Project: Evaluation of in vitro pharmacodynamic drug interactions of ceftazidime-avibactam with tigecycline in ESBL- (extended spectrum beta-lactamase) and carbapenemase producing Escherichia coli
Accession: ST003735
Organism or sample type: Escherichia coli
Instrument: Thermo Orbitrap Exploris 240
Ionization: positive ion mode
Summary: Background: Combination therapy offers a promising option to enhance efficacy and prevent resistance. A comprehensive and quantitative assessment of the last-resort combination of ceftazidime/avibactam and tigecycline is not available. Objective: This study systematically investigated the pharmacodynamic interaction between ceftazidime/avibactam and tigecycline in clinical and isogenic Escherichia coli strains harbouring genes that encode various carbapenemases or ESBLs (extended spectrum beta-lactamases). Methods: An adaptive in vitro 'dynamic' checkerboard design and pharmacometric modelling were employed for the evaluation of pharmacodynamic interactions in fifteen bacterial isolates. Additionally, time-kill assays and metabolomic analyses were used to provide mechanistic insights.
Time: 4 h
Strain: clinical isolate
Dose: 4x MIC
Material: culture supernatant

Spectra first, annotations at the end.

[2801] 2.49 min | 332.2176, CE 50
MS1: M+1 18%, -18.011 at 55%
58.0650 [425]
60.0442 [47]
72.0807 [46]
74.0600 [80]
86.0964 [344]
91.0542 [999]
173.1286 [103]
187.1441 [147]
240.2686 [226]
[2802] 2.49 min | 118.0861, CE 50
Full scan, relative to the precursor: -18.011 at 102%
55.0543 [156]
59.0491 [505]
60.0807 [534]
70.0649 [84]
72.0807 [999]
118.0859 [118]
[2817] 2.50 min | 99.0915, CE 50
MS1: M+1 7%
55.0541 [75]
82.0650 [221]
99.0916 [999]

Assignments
2801 (332.2176): Likely formula C15H29N3O5 ([M+H]+, ion C15H30N3O5+).
Annotated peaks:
- 187.1441: C9H19N2O2+
- 173.1286: C8H17N2O2+
- 91.0542: C7H7+
- 86.0964: C5H12N+
- 74.0600: C3H8NO+
- 72.0807: C4H10N+
- 60.0442: C2H6NO+
- 58.0650: C3H8N+
Chance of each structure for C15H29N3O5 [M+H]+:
- Ile-Thr-Val, CCC(C)C(N)C(=O)NC(C(=O)NC(C(=O)O)C(C)C)C(C)O 50%
- Leu-Thr-Val, CC(C)CC(N)C(=O)NC(C(=O)NC(C(=O)O)C(C)C)C(C)O 8%
- something else 42%
2802 (118.0861): Composition C5H12NO2+; not identified further.
Annotated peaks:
- 118.0859: precursor
- 72.0807: C4H10N+ loss of CH2O2
- 70.0649: C4H8N+ loss of CH4O2
- 60.0807: C3H10N+ loss of C2H2O2
- 59.0491: C3H7O+ loss of C2H5NO
- 55.0543: C4H7+ loss of CH5NO2
2817 (99.0915): Composition C5H11N2+; not identified further. Likely class: Organonitrogen compounds.
Annotated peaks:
- 99.0916: precursor
- 82.0650: C5H8N+ loss of NH3
- 55.0541: C4H7+ loss of CH4N2
Chance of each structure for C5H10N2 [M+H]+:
- 5-aminopentanenitrile, N#CCCCCN 44%
- something else 56%
